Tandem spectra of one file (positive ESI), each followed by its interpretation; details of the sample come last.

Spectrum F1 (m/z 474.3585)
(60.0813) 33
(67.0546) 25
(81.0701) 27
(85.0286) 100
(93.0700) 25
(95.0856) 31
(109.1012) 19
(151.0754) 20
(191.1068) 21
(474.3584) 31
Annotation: The ion is C29H48NO4+. Likely class: Fatty Acyls. Elutes at 5.3 min.
Peak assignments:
m/z 474.3584 C29H48NO4+ (precursor)
m/z 191.1068 C12H15O2+
m/z 151.0754 C9H11O2+
m/z 109.1012 C8H13+
m/z 95.0856 C7H11+
m/z 93.0700 C7H9+
m/z 85.0286 C4H5O2+
m/z 81.0701 C6H9+
m/z 67.0546 C5H7+
m/z 60.0813 C3H10N+

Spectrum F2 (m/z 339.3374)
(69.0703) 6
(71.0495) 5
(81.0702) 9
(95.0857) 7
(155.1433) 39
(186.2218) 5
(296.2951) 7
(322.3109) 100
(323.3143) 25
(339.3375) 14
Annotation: C21H43N2O+; most likely C21H42N2O as [M+H]+. No structure assigned. Elutes at 5.1 min.
Peak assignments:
m/z 339.3375 C21H43N2O+ (precursor)
m/z 322.3109 C21H40NO+ loss of NH3
m/z 296.2951 C19H38NO+ loss of C2H5N
m/z 186.2218 C12H28N+
m/z 155.1433 C10H19O+
m/z 95.0857 C7H11+
m/z 81.0702 C6H9+
m/z 71.0495 C4H7O+
m/z 69.0703 C5H9+

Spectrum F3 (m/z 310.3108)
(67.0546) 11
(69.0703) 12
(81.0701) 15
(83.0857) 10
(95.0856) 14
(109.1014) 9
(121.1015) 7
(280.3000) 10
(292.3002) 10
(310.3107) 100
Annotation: The ion is C20H40NO+. Elutes at 5.2 min.
Peak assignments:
m/z 310.3107 C20H40NO+ (precursor)
m/z 292.3002 C20H38N+ loss of H2O
m/z 280.3000 C19H38N+ loss of CH2O
m/z 121.1015 C9H13+
m/z 109.1014 C8H13+
m/z 95.0856 C7H11+
m/z 83.0857 C6H11+
m/z 81.0701 C6H9+
m/z 69.0703 C5H9+
m/z 67.0546 C5H7+

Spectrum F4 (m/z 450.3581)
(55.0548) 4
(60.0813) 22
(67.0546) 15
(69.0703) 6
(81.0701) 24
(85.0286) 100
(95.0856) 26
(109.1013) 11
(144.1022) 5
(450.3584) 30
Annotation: Level 3: CAR 20:3 | C27H47NO4 | [M+H]+. Elutes at 5.3 min.
Peak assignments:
m/z 450.3584 C27H48NO4+ (precursor)
m/z 144.1022 C7H14NO2+
m/z 109.1013 C8H13+
m/z 95.0856 C7H11+
m/z 85.0286 C4H5O2+
m/z 81.0701 C6H9+
m/z 69.0703 C5H9+
m/z 67.0546 C5H7+
m/z 60.0813 C3H10N+
m/z 55.0548 C4H7+

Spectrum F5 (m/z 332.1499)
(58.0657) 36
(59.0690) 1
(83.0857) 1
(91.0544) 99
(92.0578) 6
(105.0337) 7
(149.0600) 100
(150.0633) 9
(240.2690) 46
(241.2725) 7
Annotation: The ion is C18H22NO5+. Elutes at 5.5 min.
Peak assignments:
m/z 149.0600 C9H9O2+
m/z 105.0337 C7H5O+
m/z 91.0544 C7H7+

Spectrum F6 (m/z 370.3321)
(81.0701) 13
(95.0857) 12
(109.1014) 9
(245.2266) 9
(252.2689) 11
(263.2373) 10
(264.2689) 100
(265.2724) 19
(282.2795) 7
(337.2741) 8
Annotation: C22H44NO3+; most likely C22H43NO3 as [M+H]+. No structure assigned. Likely class: Sphingolipids. Elutes at 6.1 min.
Peak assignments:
m/z 282.2795 C18H36NO+ loss of C4H8O2
m/z 264.2689 C18H34N+
m/z 252.2689 C17H34N+
m/z 109.1014 C8H13+
m/z 95.0857 C7H11+
m/z 81.0701 C6H9+

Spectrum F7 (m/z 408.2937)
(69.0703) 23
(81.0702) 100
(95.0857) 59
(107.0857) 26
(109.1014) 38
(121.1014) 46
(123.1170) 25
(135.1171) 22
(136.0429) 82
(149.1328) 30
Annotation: C24H42NO2S+; most likely C24H41NO2S as [M+H]+. No structure assigned. Likely class: Prenol lipids. Elutes at 5.4 min.
Chance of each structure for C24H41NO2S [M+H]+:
COC(=O)C(N)CSCC=C(C)CCC=C(C)CCC=C(C)CCC=C(C)C: 0.37
COC(=O)C(CS)NCC=C(C)CCC=C(C)CCC=C(C)CCC=C(C)C: 0.04
COC(=O)C(N)CSC(C=C(C)CCC=C(C)C)CC=C(C)CCC=C(C)C: 0.03
none of these: 0.56
Peak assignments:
m/z 149.1328 C11H17+
m/z 136.0429 C4H10NO2S+
m/z 135.1171 C10H15+
m/z 123.1170 C9H15+
m/z 121.1014 C9H13+
m/z 109.1014 C8H13+
m/z 107.0857 C8H11+
m/z 95.0857 C7H11+
m/z 81.0702 C6H9+
m/z 69.0703 C5H9+

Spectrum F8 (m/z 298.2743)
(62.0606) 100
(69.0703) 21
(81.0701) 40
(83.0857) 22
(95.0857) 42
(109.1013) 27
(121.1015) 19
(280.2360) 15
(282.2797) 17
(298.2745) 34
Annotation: Level 3: NAE 16:1 | C18H35NO2 | [M+H]+. Elutes at 5.6 min.
Peak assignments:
m/z 298.2745 C18H36NO2+ (precursor)
m/z 121.1015 C9H13+
m/z 109.1013 C8H13+
m/z 95.0857 C7H11+
m/z 83.0857 C6H11+
m/z 81.0701 C6H9+
m/z 69.0703 C5H9+
m/z 62.0606 C2H8NO+

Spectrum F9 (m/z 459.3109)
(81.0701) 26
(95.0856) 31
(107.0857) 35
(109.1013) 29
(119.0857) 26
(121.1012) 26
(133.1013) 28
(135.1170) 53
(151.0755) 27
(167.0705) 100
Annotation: The ion is C28H43O5+. Likely class: Prenol lipids. Elutes at 5.3 min.
Peak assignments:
m/z 167.0705 C9H11O3+
m/z 151.0755 C9H11O2+
m/z 135.1170 C10H15+
m/z 133.1013 C10H13+
m/z 121.1012 C9H13+
m/z 119.0857 C9H11+
m/z 109.1013 C8H13+
m/z 107.0857 C8H11+
m/z 95.0856 C7H11+
m/z 81.0701 C6H9+

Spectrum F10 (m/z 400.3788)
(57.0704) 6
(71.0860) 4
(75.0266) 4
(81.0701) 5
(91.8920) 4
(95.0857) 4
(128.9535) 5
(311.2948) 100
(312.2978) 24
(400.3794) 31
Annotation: The ion is C24H50NO3+. Elutes at 6.0 min.
Chance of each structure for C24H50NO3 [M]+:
2-hydroxyethyl-dimethyl-(2-octadecanoyloxyethyl)azanium, CCCCCCCCCCCCCCCCCC(=O)OCC[N+](C)(C)CCO: 0.42
none of these: 0.58
Peak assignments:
m/z 400.3794 C24H50NO3+ (precursor)
m/z 311.2948 C20H39O2+ loss of C4H11NO
m/z 95.0857 C7H11+
m/z 81.0701 C6H9+
m/z 57.0704 C4H9+

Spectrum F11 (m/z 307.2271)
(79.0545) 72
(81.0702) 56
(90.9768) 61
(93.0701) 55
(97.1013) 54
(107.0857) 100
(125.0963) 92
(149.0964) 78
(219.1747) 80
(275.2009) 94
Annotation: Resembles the [M+H]+ spectrum of FA 18:4;O (m/z 293.2111); the precursor differs by +CH2. So [M+H]+ of C19H30O3. Probably one more CH2 (methylated form or homolog); the site is not known. The formula is firmer than the structure. Elutes at 6.0 min.
Peak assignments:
m/z 275.2009 C18H27O2+ loss of CH4O
m/z 149.0964 C10H13O+
m/z 125.0963 C8H13O+
m/z 107.0857 C8H11+
m/z 97.1013 C7H13+
m/z 93.0701 C7H9+
m/z 81.0702 C6H9+
m/z 79.0545 C6H7+

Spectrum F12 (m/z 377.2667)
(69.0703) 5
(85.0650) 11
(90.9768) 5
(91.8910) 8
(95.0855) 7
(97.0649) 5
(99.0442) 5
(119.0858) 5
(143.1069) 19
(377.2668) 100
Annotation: The ion is C21H38NaO4+. This ion alone may not settle the call. Elutes at 6.1 min.
Peak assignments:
m/z 377.2668 C21H38NaO4+ (precursor)
m/z 143.1069 C8H15O2+
m/z 119.0858 C9H11+
m/z 99.0442 C5H7O2+
m/z 97.0649 C6H9O+
m/z 95.0855 C7H11+
m/z 85.0650 C5H9O+
m/z 69.0703 C5H9+

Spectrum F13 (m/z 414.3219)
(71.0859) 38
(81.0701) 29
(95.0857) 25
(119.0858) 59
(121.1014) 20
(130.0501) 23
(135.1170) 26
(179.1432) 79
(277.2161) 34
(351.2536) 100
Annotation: The ion is C23H44NO5+. Elutes at 5.0 min.
Peak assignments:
m/z 351.2536 C21H35O4+ loss of C2H9NO
m/z 179.1432 C12H19O+
m/z 135.1170 C10H15+
m/z 121.1014 C9H13+
m/z 119.0858 C9H11+
m/z 95.0857 C7H11+
m/z 81.0701 C6H9+
m/z 71.0859 C5H11+

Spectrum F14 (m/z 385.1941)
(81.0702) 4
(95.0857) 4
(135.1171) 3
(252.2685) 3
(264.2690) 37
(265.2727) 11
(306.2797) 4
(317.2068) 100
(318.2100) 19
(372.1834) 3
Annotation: No confident match or formula. Elutes at 6.2 min.

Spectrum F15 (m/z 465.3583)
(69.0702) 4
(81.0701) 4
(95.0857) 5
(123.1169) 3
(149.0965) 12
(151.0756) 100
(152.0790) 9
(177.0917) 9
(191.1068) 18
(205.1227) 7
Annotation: The ion is C28H49O5+. Likely class: Prenol lipids. Elutes at 5.6 min.
Peak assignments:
m/z 205.1227 C13H17O2+
m/z 191.1068 C12H15O2+
m/z 177.0917 C11H13O2+
m/z 151.0756 C9H11O2+
m/z 149.0965 C10H13O+
m/z 95.0857 C7H11+
m/z 81.0701 C6H9+

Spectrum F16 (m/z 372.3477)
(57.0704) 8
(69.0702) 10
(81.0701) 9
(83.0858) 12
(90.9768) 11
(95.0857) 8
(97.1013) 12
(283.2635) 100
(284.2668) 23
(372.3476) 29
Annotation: The ion is C22H46NO3+. Elutes at 5.4 min.
Peak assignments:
m/z 372.3476 C22H46NO3+ (precursor)
m/z 283.2635 C18H35O2+ loss of C4H11NO
m/z 97.1013 C7H13+
m/z 95.0857 C7H11+
m/z 83.0858 C6H11+
m/z 81.0701 C6H9+
m/z 69.0702 C5H9+
m/z 57.0704 C4H9+

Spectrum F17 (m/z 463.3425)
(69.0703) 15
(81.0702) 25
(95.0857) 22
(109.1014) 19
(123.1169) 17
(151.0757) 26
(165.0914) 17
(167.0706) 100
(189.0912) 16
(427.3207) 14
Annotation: The ion is C28H47O5+. Elutes at 6.0 min.
Peak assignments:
m/z 427.3207 C28H43O3+ loss of 2 H2O
m/z 189.0912 C12H13O2+
m/z 167.0706 C9H11O3+
m/z 165.0914 C10H13O2+
m/z 151.0757 C9H11O2+
m/z 123.1169 C9H15+
m/z 109.1014 C8H13+
m/z 95.0857 C7H11+
m/z 81.0702 C6H9+
m/z 69.0703 C5H9+

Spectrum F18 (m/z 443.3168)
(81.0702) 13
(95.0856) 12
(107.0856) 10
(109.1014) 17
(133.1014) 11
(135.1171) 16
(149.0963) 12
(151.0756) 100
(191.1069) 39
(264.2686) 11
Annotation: The ion is C28H43O4+. Likely class: Prenol lipids. Elutes at 5.2 min.
Chance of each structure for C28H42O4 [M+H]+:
CC(=CCCC(C)=CCCC1(C)CCc2cc(O)c(C)c(C)c2O1)CCC=C(CO)CO: 0.10
CC(=CCCC1(C)CCc2c(C)c(O)cc(C)c2O1)CCC=C(C)CCCC(C)C(=O)O: 0.04
COc1cc(C)c2c(c1)CCC(C)(CCC=C(C)CCC=C(C)CCCC(C)C(=O)O)O2: 0.03
none of these: 0.83
Peak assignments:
m/z 191.1069 C12H15O2+
m/z 151.0756 C9H11O2+
m/z 149.0963 C10H13O+
m/z 135.1171 C10H15+
m/z 133.1014 C10H13+
m/z 109.1014 C8H13+
m/z 107.0856 C8H11+
m/z 95.0856 C7H11+
m/z 81.0702 C6H9+

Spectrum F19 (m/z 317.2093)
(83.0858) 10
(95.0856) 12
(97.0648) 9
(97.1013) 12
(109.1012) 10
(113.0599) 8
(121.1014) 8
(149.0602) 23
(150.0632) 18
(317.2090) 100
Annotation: The ion is C18H30NaO3+. This ion alone may not settle the call. Elutes at 5.4 min.
Peak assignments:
m/z 317.2090 C18H30NaO3+ (precursor)
m/z 149.0602 C9H9O2+
m/z 121.1014 C9H13+
m/z 113.0599 C6H9O2+
m/z 109.1012 C8H13+
m/z 97.1013 C7H13+
m/z 97.0648 C6H9O+
m/z 95.0856 C7H11+
m/z 83.0858 C6H11+

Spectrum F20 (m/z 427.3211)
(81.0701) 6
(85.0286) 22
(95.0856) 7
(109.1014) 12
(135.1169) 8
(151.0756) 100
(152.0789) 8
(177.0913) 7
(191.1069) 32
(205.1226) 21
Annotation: The ion is C28H43O3+. Likely class: Prenol lipids. Elutes at 5.7 min.
Chance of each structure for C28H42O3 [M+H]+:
13'-Hydroxy-gamma-tocotrienol, CC(=CCCC(C)=CCCC(C)=CCCC1(C)CCc2cc(O)c(C)c(C)c2O1)CO: 0.13
CC(=CCCC1(C)CCc2cc(O)c(C)c(C)c2O1)CCC=C(C)CCC(=O)C(C)C (in silico): 0.03
none of these: 0.84
Peak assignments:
m/z 205.1226 C13H17O2+
m/z 191.1069 C12H15O2+
m/z 177.0913 C11H13O2+
m/z 151.0756 C9H11O2+
m/z 135.1169 C10H15+
m/z 109.1014 C8H13+
m/z 95.0856 C7H11+
m/z 85.0286 C4H5O2+
m/z 81.0701 C6H9+

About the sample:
Species: Mus musculus
Acquired on: Q Exactive
Run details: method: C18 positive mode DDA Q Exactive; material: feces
Study: Maternal Infant Mouse Antibiotics
